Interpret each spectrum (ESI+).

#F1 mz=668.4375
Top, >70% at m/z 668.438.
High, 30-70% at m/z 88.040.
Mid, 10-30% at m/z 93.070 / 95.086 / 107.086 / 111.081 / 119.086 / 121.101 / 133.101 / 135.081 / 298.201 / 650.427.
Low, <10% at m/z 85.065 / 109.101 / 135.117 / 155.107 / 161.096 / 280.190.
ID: Composition C36H62NO10+; not identified further. Estimated probability 0.99. Retention time: 7.2 min.
Peaks:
- m/z 85.065 C5H9O+
- m/z 88.040 C3H6NO2+
- m/z 93.070 C7H9+
- m/z 95.086 C7H11+
- m/z 107.086 C8H11+
- m/z 109.101 C8H13+
- m/z 111.081 C7H11O+
- m/z 119.086 C9H11+
- m/z 135.117 C10H15+
- m/z 155.107 C9H15O2+
- m/z 161.096 C11H13O+
- m/z 298.201 C16H28NO4+
- m/z 650.427 C36H60NO9+ (H2O lost)
- m/z 668.438 C36H62NO10+ precursor

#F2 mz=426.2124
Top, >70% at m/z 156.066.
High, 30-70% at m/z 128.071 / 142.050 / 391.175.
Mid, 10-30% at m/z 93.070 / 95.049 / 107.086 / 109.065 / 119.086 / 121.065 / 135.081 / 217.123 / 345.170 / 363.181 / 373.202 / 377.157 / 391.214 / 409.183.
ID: Composition C21H32NO8+; not identified further. Estimated probability 0.95. Retention time: 7.2 min.
Peaks:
- m/z 93.070 C7H9+
- m/z 95.049 C6H7O+
- m/z 107.086 C8H11+
- m/z 109.065 C7H9O+
- m/z 119.086 C9H11+
- m/z 121.065 C8H9O+
- m/z 156.066 C7H10NO3+
- m/z 217.123 C14H17O2+
- m/z 345.170 C20H25O5+ (CH7NO3 lost)
- m/z 363.181 C20H27O6+ (CH5NO2 lost)
- m/z 391.175 C21H27O7+ (H2O + NH3 lost)

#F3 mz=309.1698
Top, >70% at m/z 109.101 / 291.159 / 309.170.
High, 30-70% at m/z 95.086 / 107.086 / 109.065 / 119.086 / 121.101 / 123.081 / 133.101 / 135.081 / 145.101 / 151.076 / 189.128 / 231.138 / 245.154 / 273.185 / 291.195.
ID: Composition C17H25O5+; not identified further. Estimated probability 1.00. Retention time: 7.3 min.
Peaks:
- m/z 95.086 C7H11+
- m/z 107.086 C8H11+
- m/z 109.065 C7H9O+
- m/z 109.101 C8H13+
- m/z 119.086 C9H11+
- m/z 123.081 C8H11O+
- m/z 151.076 C9H11O2+
- m/z 189.128 C13H17O+
- m/z 231.138 C15H19O2+ (C2H6O3 lost)
- m/z 245.154 C16H21O2+ (CH2O2 + H2O lost)
- m/z 291.159 C17H23O4+ (H2O lost)
- m/z 309.170 C17H25O5+ precursor

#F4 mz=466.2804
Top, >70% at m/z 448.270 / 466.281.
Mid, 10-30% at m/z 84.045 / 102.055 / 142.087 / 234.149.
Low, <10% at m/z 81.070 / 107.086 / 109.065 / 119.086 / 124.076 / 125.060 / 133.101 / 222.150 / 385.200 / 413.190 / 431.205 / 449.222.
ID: Composition C25H40NO7+; not identified further. Estimated probability 1.00. Retention time: 7.3 min.
Peaks:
- m/z 81.070 C6H9+
- m/z 84.045 C4H6NO+
- m/z 102.055 C4H8NO2+
- m/z 107.086 C8H11+
- m/z 109.065 C7H9O+
- m/z 119.086 C9H11+
- m/z 124.076 C7H10NO+
- m/z 125.060 C7H9O2+
- m/z 142.087 C7H12NO2+
- m/z 222.150 C13H20NO2+
- m/z 234.149 C14H20NO2+
- m/z 385.200 C23H29O5+ (C2H11NO2 lost)
- m/z 448.270 C25H38NO6+ (H2O lost)
- m/z 466.281 C25H40NO7+ precursor

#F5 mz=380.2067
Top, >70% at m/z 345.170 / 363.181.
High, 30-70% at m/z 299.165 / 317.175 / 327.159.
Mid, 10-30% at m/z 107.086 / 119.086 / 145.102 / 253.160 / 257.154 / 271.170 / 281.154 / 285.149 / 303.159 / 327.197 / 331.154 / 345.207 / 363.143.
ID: Likely formula C20H26O6 ([M+NH4]+, ion C20H30NO6+). Estimated probability 0.98. Retention time: 7.3 min.
Peaks:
- m/z 107.086 C8H11+
- m/z 119.086 C9H11+
- m/z 253.160 C18H21O+
- m/z 257.154 C17H21O2+
- m/z 271.170 C18H23O2+
- m/z 281.154 C19H21O2+ (CH9NO4 lost)
- m/z 285.149 C18H21O3+ (C2H9NO3 lost)
- m/z 299.165 C19H23O3+ (CH7NO3 lost)
- m/z 303.159 C18H23O4+ (C2H7NO2 lost)
- m/z 317.175 C19H25O4+ (CH5NO2 lost)
- m/z 327.159 C20H23O4+ (2 H2O + NH3 lost)
- m/z 331.154 C19H23O5+ (CH7NO lost)
- m/z 345.170 C20H25O5+ (H2O + NH3 lost)
- m/z 363.181 C20H27O6+ (NH3 lost)

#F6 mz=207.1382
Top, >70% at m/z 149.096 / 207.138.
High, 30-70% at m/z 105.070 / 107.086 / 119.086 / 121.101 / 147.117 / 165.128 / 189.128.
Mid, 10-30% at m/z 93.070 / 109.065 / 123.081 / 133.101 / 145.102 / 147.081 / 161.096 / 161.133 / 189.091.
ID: Composition C13H19O2+; not identified further. Estimated probability 1.00. Retention time: 7.4 min.
Peaks:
- m/z 93.070 C7H9+
- m/z 105.070 C8H9+
- m/z 107.086 C8H11+
- m/z 109.065 C7H9O+ (C6H10O lost)
- m/z 119.086 C9H11+ (C4H8O2 lost)
- m/z 123.081 C8H11O+ (C5H8O lost)
- m/z 147.081 C10H11O+ (C3H8O lost)
- m/z 147.117 C11H15+ (C2H4O2 lost)
- m/z 149.096 C10H13O+ (C3H6O lost)
- m/z 161.096 C11H13O+ (C2H6O lost)
- m/z 161.133 C12H17+ (CH2O2 lost)
- m/z 165.128 C11H17O+ (C2H2O lost)
- m/z 189.128 C13H17O+ (H2O lost)
- m/z 207.138 C13H19O2+ precursor

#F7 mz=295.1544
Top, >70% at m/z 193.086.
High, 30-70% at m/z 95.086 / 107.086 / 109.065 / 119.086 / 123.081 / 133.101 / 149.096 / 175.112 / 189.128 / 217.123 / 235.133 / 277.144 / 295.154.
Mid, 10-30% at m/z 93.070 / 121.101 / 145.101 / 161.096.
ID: Composition C16H23O5+; not identified further. Estimated probability 1.00. Retention time: 7.4 min.
Peaks:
- m/z 93.070 C7H9+
- m/z 95.086 C7H11+
- m/z 107.086 C8H11+
- m/z 109.065 C7H9O+
- m/z 119.086 C9H11+
- m/z 123.081 C8H11O+
- m/z 149.096 C10H13O+
- m/z 161.096 C11H13O+
- m/z 175.112 C12H15O+
- m/z 189.128 C13H17O+
- m/z 193.086 C11H13O3+
- m/z 217.123 C14H17O2+ (C2H6O3 lost)
- m/z 235.133 C14H19O3+ (C2H4O2 lost)
- m/z 277.144 C16H21O4+ (H2O lost)
- m/z 295.154 C16H23O5+ precursor

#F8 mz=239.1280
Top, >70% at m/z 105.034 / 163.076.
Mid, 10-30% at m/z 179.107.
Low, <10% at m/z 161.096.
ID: Likely formula C13H18O4 ([M+H]+, ion C13H19O4+). Estimated probability 0.95. Retention time: 7.4 min.
Peaks:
- m/z 105.034 C7H5O+
- m/z 161.096 C11H13O+ (C2H6O3 lost)
- m/z 163.076 C10H11O2+ (C3H8O2 lost)
- m/z 179.107 C11H15O2+ (C2H4O2 lost)

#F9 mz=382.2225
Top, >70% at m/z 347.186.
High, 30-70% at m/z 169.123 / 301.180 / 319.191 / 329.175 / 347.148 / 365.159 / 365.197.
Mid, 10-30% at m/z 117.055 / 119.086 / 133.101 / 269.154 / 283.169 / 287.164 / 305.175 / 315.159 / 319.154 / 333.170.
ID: Likely formula C20H28O6 ([M+NH4]+, ion C20H32NO6+). Estimated probability 0.97. Retention time: 7.4 min.
Peaks:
- m/z 117.055 C5H9O3+
- m/z 119.086 C9H11+
- m/z 169.123 C10H17O2+
- m/z 269.154 C18H21O2+
- m/z 283.169 C19H23O2+ (CH9NO4 lost)
- m/z 287.164 C18H23O3+ (C2H9NO3 lost)
- m/z 301.180 C19H25O3+ (CH7NO3 lost)
- m/z 305.175 C18H25O4+ (C2H7NO2 lost)
- m/z 315.159 C19H23O4+ (CH9NO2 lost)
- m/z 319.154 C18H23O5+ (C2H9NO lost)
- m/z 319.191 C19H27O4+ (CH5NO2 lost)
- m/z 329.175 C20H25O4+ (2 H2O + NH3 lost)
- m/z 333.170 C19H25O5+ (CH7NO lost)
- m/z 347.186 C20H27O5+ (H2O + NH3 lost)
- m/z 365.197 C20H29O6+ (NH3 lost)

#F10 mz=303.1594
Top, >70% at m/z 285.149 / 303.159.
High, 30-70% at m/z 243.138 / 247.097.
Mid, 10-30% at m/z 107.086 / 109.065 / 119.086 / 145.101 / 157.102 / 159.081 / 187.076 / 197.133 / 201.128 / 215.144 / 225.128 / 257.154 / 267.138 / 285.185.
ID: Composition C18H23O4+; not identified further. Estimated probability 1.00. Retention time: 7.5 min.
Peaks:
- m/z 107.086 C8H11+
- m/z 109.065 C7H9O+
- m/z 119.086 C9H11+
- m/z 157.102 C12H13+
- m/z 159.081 C11H11O+
- m/z 187.076 C12H11O2+
- m/z 197.133 C15H17+
- m/z 201.128 C14H17O+
- m/z 215.144 C15H19O+ (C3H4O3 lost)
- m/z 225.128 C16H17O+ (C2H6O3 lost)
- m/z 243.138 C16H19O2+ (C2H4O2 lost)
- m/z 247.097 C14H15O4+ (C4H8 lost)
- m/z 257.154 C17H21O2+ (CH2O2 lost)
- m/z 267.138 C18H19O2+ (2 H2O lost)
- m/z 285.149 C18H21O3+ (H2O lost)
- m/z 303.159 C18H23O4+ precursor

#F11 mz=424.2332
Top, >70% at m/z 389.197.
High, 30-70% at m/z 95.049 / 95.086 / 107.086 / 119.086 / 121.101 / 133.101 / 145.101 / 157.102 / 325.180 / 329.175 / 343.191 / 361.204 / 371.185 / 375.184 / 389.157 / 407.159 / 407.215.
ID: Likely formula C22H30O7 ([M+NH4]+, ion C22H34NO7+). Estimated probability 0.97. Retention time: 7.5 min.
Peaks:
- m/z 95.049 C6H7O+
- m/z 95.086 C7H11+
- m/z 107.086 C8H11+
- m/z 119.086 C9H11+
- m/z 157.102 C12H13+
- m/z 325.180 C21H25O3+ (CH9NO4 lost)
- m/z 329.175 C20H25O4+ (C2H9NO3 lost)
- m/z 343.191 C21H27O4+ (CH7NO3 lost)
- m/z 371.185 C22H27O5+ (2 H2O + NH3 lost)
- m/z 389.197 C22H29O6+ (H2O + NH3 lost)

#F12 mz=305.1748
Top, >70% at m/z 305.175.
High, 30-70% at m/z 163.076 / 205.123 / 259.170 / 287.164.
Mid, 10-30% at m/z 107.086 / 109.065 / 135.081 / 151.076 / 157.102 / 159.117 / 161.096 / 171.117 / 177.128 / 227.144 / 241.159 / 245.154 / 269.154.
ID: Composition C18H25O4+; not identified further. Estimated probability 1.00. Retention time: 7.5 min.
Peaks:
- m/z 107.086 C8H11+
- m/z 109.065 C7H9O+
- m/z 151.076 C9H11O2+
- m/z 157.102 C12H13+
- m/z 159.117 C12H15+
- m/z 161.096 C11H13O+
- m/z 163.076 C10H11O2+
- m/z 171.117 C13H15+
- m/z 177.128 C12H17O+
- m/z 205.123 C13H17O2+
- m/z 227.144 C16H19O+ (C2H6O3 lost)
- m/z 241.159 C17H21O+ (CH2O2 + H2O lost)
- m/z 245.154 C16H21O2+ (C2H4O2 lost)
- m/z 259.170 C17H23O2+ (CH2O2 lost)
- m/z 269.154 C18H21O2+ (2 H2O lost)
- m/z 287.164 C18H23O3+ (H2O lost)
- m/z 305.175 C18H25O4+ precursor

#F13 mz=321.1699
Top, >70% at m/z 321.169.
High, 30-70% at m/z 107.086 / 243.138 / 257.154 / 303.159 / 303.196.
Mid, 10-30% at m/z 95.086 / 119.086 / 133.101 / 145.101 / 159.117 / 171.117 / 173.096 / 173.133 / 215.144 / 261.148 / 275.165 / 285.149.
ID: Composition C18H25O5+; not identified further. Estimated probability 1.00. Retention time: 7.6 min.
Peaks:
- m/z 95.086 C7H11+
- m/z 107.086 C8H11+
- m/z 119.086 C9H11+
- m/z 159.117 C12H15+
- m/z 171.117 C13H15+
- m/z 173.096 C12H13O+
- m/z 173.133 C13H17+
- m/z 215.144 C15H19O+
- m/z 243.138 C16H19O2+ (C2H6O3 lost)
- m/z 257.154 C17H21O2+ (CH2O2 + H2O lost)
- m/z 261.148 C16H21O3+ (C2H4O2 lost)
- m/z 275.165 C17H23O3+ (CH2O2 lost)
- m/z 285.149 C18H21O3+ (2 H2O lost)
- m/z 303.159 C18H23O4+ (H2O lost)
- m/z 321.169 C18H25O5+ precursor

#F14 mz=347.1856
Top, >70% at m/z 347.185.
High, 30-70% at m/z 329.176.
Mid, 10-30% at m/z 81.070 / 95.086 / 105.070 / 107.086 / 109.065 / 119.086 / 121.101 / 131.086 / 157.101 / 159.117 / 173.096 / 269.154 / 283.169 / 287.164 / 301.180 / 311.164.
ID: Composition C20H27O5+; not identified further. Estimated probability 1.00. Retention time: 7.6 min.
Peaks:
- m/z 81.070 C6H9+
- m/z 95.086 C7H11+
- m/z 105.070 C8H9+
- m/z 107.086 C8H11+
- m/z 109.065 C7H9O+
- m/z 119.086 C9H11+
- m/z 131.086 C10H11+
- m/z 157.101 C12H13+
- m/z 159.117 C12H15+
- m/z 173.096 C12H13O+
- m/z 269.154 C18H21O2+ (C2H6O3 lost)
- m/z 283.169 C19H23O2+ (CH2O2 + H2O lost)
- m/z 287.164 C18H23O3+ (C2H4O2 lost)
- m/z 301.180 C19H25O3+ (CH2O2 lost)
- m/z 311.164 C20H23O3+ (2 H2O lost)
- m/z 329.176 C20H25O4+ (H2O lost)
- m/z 347.185 C20H27O5+ precursor

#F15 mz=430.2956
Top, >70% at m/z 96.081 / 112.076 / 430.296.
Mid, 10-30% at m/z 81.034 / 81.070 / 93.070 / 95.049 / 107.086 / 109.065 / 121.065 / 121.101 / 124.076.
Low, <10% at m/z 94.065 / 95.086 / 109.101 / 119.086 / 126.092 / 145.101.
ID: Composition C26H40NO4+; not identified further. Estimated probability 1.00. Retention time: 7.6 min.
Peaks:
- m/z 81.034 C5H5O+
- m/z 81.070 C6H9+
- m/z 93.070 C7H9+
- m/z 94.065 C6H8N+
- m/z 95.049 C6H7O+
- m/z 95.086 C7H11+
- m/z 96.081 C6H10N+
- m/z 107.086 C8H11+
- m/z 109.065 C7H9O+
- m/z 109.101 C8H13+
- m/z 112.076 C6H10NO+
- m/z 119.086 C9H11+
- m/z 121.065 C8H9O+
- m/z 124.076 C7H10NO+
- m/z 126.092 C7H12NO+
- m/z 430.296 C26H40NO4+ precursor

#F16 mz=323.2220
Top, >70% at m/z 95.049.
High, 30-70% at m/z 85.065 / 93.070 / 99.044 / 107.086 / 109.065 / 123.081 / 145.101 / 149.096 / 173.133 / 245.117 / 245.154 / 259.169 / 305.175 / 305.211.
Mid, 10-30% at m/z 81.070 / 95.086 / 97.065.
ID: Composition C19H31O4+; not identified further. Estimated probability 0.99. Retention time: 7.6 min.
Peaks:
- m/z 81.070 C6H9+
- m/z 85.065 C5H9O+
- m/z 93.070 C7H9+
- m/z 95.049 C6H7O+
- m/z 95.086 C7H11+
- m/z 97.065 C6H9O+
- m/z 99.044 C5H7O2+
- m/z 107.086 C8H11+
- m/z 109.065 C7H9O+
- m/z 123.081 C8H11O+
- m/z 149.096 C10H13O+
- m/z 173.133 C13H17+
- m/z 245.154 C16H21O2+ (C3H10O2 lost)
- m/z 259.169 C17H23O2+ (C2H8O2 lost)
- m/z 305.211 C19H29O3+ (H2O lost)

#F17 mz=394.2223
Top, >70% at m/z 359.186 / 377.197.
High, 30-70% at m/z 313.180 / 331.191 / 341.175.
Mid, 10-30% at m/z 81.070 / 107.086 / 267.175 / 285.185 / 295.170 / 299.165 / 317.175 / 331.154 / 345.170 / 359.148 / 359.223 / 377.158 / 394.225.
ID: Likely formula C21H28O6 ([M+NH4]+, ion C21H32NO6+). Estimated probability 0.96. Retention time: 7.7 min.
Peaks:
- m/z 81.070 C6H9+
- m/z 107.086 C8H11+
- m/z 267.175 C19H23O+
- m/z 285.185 C19H25O2+
- m/z 295.170 C20H23O2+ (CH9NO4 lost)
- m/z 299.165 C19H23O3+ (C2H9NO3 lost)
- m/z 313.180 C20H25O3+ (CH7NO3 lost)
- m/z 317.175 C19H25O4+ (C2H7NO2 lost)
- m/z 331.154 C19H23O5+ (C2H9NO lost)
- m/z 331.191 C20H27O4+ (CH5NO2 lost)
- m/z 341.175 C21H25O4+ (2 H2O + NH3 lost)
- m/z 345.170 C20H25O5+ (CH7NO lost)
- m/z 359.186 C21H27O5+ (H2O + NH3 lost)
- m/z 377.197 C21H29O6+ (NH3 lost)
- m/z 394.225 C21H32NO6+ precursor

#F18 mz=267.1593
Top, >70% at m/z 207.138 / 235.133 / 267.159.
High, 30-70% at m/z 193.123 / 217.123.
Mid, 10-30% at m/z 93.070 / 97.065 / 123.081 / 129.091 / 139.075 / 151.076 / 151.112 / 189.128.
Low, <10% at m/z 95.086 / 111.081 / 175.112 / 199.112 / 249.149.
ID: Composition C15H23O4+; not identified further. Estimated probability 1.00. Retention time: 7.7 min.
Peaks:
- m/z 93.070 C7H9+
- m/z 95.086 C7H11+
- m/z 97.065 C6H9O+
- m/z 111.081 C7H11O+
- m/z 123.081 C8H11O+
- m/z 129.091 C7H13O2+
- m/z 139.075 C8H11O2+
- m/z 151.076 C9H11O2+
- m/z 151.112 C10H15O+
- m/z 175.112 C12H15O+ (C3H8O3 lost)
- m/z 189.128 C13H17O+ (C2H6O3 lost)
- m/z 193.123 C12H17O2+ (C3H6O2 lost)
- m/z 199.112 C14H15O+ (CH8O3 lost)
- m/z 207.138 C13H19O2+ (C2H4O2 lost)
- m/z 217.123 C14H17O2+ (CH6O2 lost)
- m/z 235.133 C14H19O3+ (CH4O lost)
- m/z 249.149 C15H21O3+ (H2O lost)
- m/z 267.159 C15H23O4+ precursor

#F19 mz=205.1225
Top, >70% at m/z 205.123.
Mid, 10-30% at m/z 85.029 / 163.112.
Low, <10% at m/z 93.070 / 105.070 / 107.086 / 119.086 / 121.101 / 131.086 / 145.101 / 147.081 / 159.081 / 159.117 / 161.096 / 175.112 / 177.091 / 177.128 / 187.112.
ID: Composition C13H17O2+; not identified further. Estimated probability 1.00. Retention time: 7.7 min.
Peaks:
- m/z 85.029 C4H5O2+
- m/z 93.070 C7H9+
- m/z 105.070 C8H9+
- m/z 107.086 C8H11+ (C5H6O2 lost)
- m/z 119.086 C9H11+ (C4H6O2 lost)
- m/z 131.086 C10H11+ (C3H6O2 lost)
- m/z 147.081 C10H11O+ (C3H6O lost)
- m/z 159.081 C11H11O+ (C2H6O lost)
- m/z 159.117 C12H15+ (CH2O2 lost)
- m/z 161.096 C11H13O+ (C2H4O lost)
- m/z 163.112 C11H15O+ (C2H2O lost)
- m/z 175.112 C12H15O+ (CH2O lost)
- m/z 177.091 C11H13O2+ (C2H4 lost)
- m/z 177.128 C12H17O+ (CO lost)
- m/z 187.112 C13H15O+ (H2O lost)
- m/z 205.123 C13H17O2+ precursor

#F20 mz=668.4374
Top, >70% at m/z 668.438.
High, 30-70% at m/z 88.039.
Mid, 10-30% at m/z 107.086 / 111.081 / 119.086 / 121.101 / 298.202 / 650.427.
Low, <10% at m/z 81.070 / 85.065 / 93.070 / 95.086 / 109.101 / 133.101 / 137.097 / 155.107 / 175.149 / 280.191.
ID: Composition C36H62NO10+; not identified further. Estimated probability 0.99. Retention time: 7.8 min.
Peaks:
- m/z 81.070 C6H9+
- m/z 85.065 C5H9O+
- m/z 88.039 C3H6NO2+
- m/z 93.070 C7H9+
- m/z 95.086 C7H11+
- m/z 107.086 C8H11+
- m/z 109.101 C8H13+
- m/z 111.081 C7H11O+
- m/z 119.086 C9H11+
- m/z 137.097 C9H13O+
- m/z 155.107 C9H15O2+
- m/z 175.149 C13H19+
- m/z 280.191 C16H26NO3+
- m/z 298.202 C16H28NO4+
- m/z 650.427 C36H60NO9+ (H2O lost)
- m/z 668.438 C36H62NO10+ precursor

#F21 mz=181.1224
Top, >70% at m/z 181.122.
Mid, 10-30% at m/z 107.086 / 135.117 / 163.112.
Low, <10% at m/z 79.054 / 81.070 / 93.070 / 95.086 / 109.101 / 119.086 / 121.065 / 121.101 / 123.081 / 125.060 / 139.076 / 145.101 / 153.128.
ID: Level 2: Dihydroactinidiolide | C11H16O2 | [M+H]+ | CC1(C)CCCC2(C)OC(=O)C=C12. Retention time: 7.8 min.
Peaks:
- m/z 79.054 C6H7+
- m/z 81.070 C6H9+
- m/z 93.070 C7H9+ (C4H8O2 lost)
- m/z 95.086 C7H11+ (C4H6O2 lost)
- m/z 107.086 C8H11+ (C3H6O2 lost)
- m/z 109.101 C8H13+ (C3H4O2 lost)
- m/z 119.086 C9H11+ (C2H6O2 lost)
- m/z 121.065 C8H9O+ (C3H8O lost)
- m/z 123.081 C8H11O+ (C3H6O lost)
- m/z 125.060 C7H9O2+ (C4H8 lost)
- m/z 135.117 C10H15+ (CH2O2 lost)
- m/z 139.076 C8H11O2+ (C3H6 lost)
- m/z 153.128 C10H17O+ (CO lost)
- m/z 163.112 C11H15O+ (H2O lost)
- m/z 181.122 C11H17O2+ precursor

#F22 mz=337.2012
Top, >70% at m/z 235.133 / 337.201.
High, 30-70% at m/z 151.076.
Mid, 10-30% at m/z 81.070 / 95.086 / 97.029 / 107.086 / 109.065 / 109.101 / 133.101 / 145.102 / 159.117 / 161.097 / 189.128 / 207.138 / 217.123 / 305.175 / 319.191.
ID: Composition C19H29O5+; not identified further. Estimated probability 1.00. Retention time: 7.8 min.
Peaks:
- m/z 81.070 C6H9+
- m/z 95.086 C7H11+
- m/z 97.029 C5H5O2+
- m/z 107.086 C8H11+
- m/z 109.065 C7H9O+
- m/z 109.101 C8H13+
- m/z 151.076 C9H11O2+
- m/z 159.117 C12H15+
- m/z 161.097 C11H13O+
- m/z 189.128 C13H17O+
- m/z 207.138 C13H19O2+
- m/z 217.123 C14H17O2+
- m/z 235.133 C14H19O3+
- m/z 305.175 C18H25O4+ (CH4O lost)
- m/z 319.191 C19H27O4+ (H2O lost)
- m/z 337.201 C19H29O5+ precursor

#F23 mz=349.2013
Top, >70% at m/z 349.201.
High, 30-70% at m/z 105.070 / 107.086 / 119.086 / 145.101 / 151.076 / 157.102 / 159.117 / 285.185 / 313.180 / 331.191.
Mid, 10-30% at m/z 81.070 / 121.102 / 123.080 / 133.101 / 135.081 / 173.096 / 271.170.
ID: Composition C20H29O5+; not identified further. Estimated probability 1.00. Retention time: 7.8 min.
Peaks:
- m/z 81.070 C6H9+
- m/z 105.070 C8H9+
- m/z 107.086 C8H11+
- m/z 119.086 C9H11+
- m/z 123.080 C8H11O+
- m/z 151.076 C9H11O2+
- m/z 157.102 C12H13+
- m/z 159.117 C12H15+
- m/z 173.096 C12H13O+
- m/z 271.170 C18H23O2+ (C2H6O3 lost)
- m/z 285.185 C19H25O2+ (CH2O2 + H2O lost)
- m/z 313.180 C20H25O3+ (2 H2O lost)
- m/z 331.191 C20H27O4+ (H2O lost)
- m/z 349.201 C20H29O5+ precursor

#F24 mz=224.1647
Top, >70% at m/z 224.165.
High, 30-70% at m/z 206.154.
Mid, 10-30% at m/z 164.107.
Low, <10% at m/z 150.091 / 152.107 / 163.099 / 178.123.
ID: Likely formula C13H21NO2 ([M+H]+, ion C13H22NO2+). Estimated probability 0.86. Retention time: 7.8 min.
Peaks:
- m/z 150.091 C9H12NO+ (C4H10O lost)
- m/z 152.107 C9H14NO+ (C4H8O lost)
- m/z 164.107 C10H14NO+ (C3H8O lost)
- m/z 178.123 C11H16NO+ (C2H6O lost)
- m/z 206.154 C13H20NO+ (H2O lost)
- m/z 224.165 C13H22NO2+ precursor

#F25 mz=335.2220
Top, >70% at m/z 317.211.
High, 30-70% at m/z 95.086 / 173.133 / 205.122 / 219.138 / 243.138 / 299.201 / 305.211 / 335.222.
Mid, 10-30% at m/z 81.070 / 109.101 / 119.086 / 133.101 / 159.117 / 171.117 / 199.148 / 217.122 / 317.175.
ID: Composition C20H31O4+; not identified further. Estimated probability 1.00. Retention time: 7.9 min.
Peaks:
- m/z 81.070 C6H9+
- m/z 95.086 C7H11+
- m/z 109.101 C8H13+
- m/z 119.086 C9H11+
- m/z 159.117 C12H15+
- m/z 171.117 C13H15+
- m/z 173.133 C13H17+
- m/z 199.148 C15H19+
- m/z 205.122 C13H17O2+
- m/z 217.122 C14H17O2+
- m/z 219.138 C14H19O2+
- m/z 299.201 C20H27O2+ (2 H2O lost)
- m/z 305.211 C19H29O3+ (CH2O lost)
- m/z 317.211 C20H29O3+ (H2O lost)
- m/z 335.222 C20H31O4+ precursor

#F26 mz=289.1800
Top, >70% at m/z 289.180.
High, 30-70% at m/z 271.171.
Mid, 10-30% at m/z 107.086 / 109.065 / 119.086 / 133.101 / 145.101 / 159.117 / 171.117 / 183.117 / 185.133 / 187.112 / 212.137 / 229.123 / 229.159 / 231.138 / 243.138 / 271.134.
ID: Composition C18H25O3+; not identified further. Estimated probability 1.00. Retention time: 7.9 min.
Peaks:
- m/z 107.086 C8H11+
- m/z 109.065 C7H9O+
- m/z 119.086 C9H11+
- m/z 159.117 C12H15+
- m/z 171.117 C13H15+
- m/z 183.117 C14H15+
- m/z 185.133 C14H17+
- m/z 187.112 C13H15O+
- m/z 229.123 C15H17O2+ (C3H8O lost)
- m/z 229.159 C16H21O+ (C2H4O2 lost)
- m/z 231.138 C15H19O2+ (C3H6O lost)
- m/z 243.138 C16H19O2+ (C2H6O lost)
- m/z 271.171 C18H23O2+ (H2O lost)
- m/z 289.180 C18H25O3+ precursor

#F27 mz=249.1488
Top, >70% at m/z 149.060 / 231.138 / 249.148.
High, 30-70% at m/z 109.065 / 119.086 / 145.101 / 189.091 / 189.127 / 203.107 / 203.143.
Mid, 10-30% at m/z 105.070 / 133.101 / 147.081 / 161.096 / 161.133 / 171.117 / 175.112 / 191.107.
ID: Composition C15H21O3+; not identified further. Estimated probability 1.00. Retention time: 7.9 min.
Peaks:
- m/z 105.070 C8H9+
- m/z 109.065 C7H9O+
- m/z 119.086 C9H11+
- m/z 147.081 C10H11O+
- m/z 149.060 C9H9O2+
- m/z 161.096 C11H13O+ (C4H8O2 lost)
- m/z 161.133 C12H17+ (C3H4O3 lost)
- m/z 171.117 C13H15+ (C2H6O3 lost)
- m/z 175.112 C12H15O+ (C3H6O2 lost)
- m/z 189.091 C12H13O2+ (C3H8O lost)
- m/z 189.127 C13H17O+ (C2H4O2 lost)
- m/z 191.107 C12H15O2+ (C3H6O lost)
- m/z 203.107 C13H15O2+ (C2H6O lost)
- m/z 203.143 C14H19O+ (CH2O2 lost)
- m/z 231.138 C15H19O2+ (H2O lost)
- m/z 249.148 C15H21O3+ precursor

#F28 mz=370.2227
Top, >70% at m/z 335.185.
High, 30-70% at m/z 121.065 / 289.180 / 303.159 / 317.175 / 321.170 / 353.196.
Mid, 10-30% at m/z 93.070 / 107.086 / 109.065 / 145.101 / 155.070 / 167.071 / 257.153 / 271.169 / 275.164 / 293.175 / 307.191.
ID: Likely formula C19H28O6 ([M+NH4]+, ion C19H32NO6+). Estimated probability 0.97. Retention time: 7.9 min.
Peaks:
- m/z 93.070 C7H9+
- m/z 107.086 C8H11+
- m/z 109.065 C7H9O+
- m/z 121.065 C8H9O+
- m/z 155.070 C8H11O3+
- m/z 167.071 C9H11O3+
- m/z 257.153 C17H21O2+
- m/z 271.169 C18H23O2+ (CH9NO4 lost)
- m/z 275.164 C17H23O3+ (C2H9NO3 lost)
- m/z 289.180 C18H25O3+ (CH7NO3 lost)
- m/z 293.175 C17H25O4+ (C2H7NO2 lost)
- m/z 303.159 C18H23O4+ (CH9NO2 lost)
- m/z 307.191 C18H27O4+ (CH5NO2 lost)
- m/z 317.175 C19H25O4+ (2 H2O + NH3 lost)
- m/z 321.170 C18H25O5+ (CH7NO lost)
- m/z 335.185 C19H27O5+ (H2O + NH3 lost)
- m/z 353.196 C19H29O6+ (NH3 lost)

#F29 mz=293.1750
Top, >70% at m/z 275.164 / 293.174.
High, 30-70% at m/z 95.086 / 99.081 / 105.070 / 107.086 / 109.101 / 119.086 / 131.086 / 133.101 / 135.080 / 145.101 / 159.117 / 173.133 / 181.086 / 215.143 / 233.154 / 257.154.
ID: Composition C17H25O4+; not identified further. Estimated probability 0.99. May be an in-source fragment of F28. Retention time: 8.0 min.
Peaks:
- m/z 95.086 C7H11+
- m/z 99.081 C6H11O+
- m/z 105.070 C8H9+
- m/z 107.086 C8H11+
- m/z 109.101 C8H13+
- m/z 119.086 C9H11+
- m/z 131.086 C10H11+
- m/z 159.117 C12H15+
- m/z 173.133 C13H17+
- m/z 181.086 C10H13O3+
- m/z 215.143 C15H19O+ (C2H6O3 lost)
- m/z 233.154 C15H21O2+ (C2H4O2 lost)
- m/z 257.154 C17H21O2+ (2 H2O lost)
- m/z 275.164 C17H23O3+ (H2O lost)
- m/z 293.174 C17H25O4+ precursor

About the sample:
Source given for the study: Ocean Environmental Samples
Instrument: Q Exactive
Method: Q Exactive
Title: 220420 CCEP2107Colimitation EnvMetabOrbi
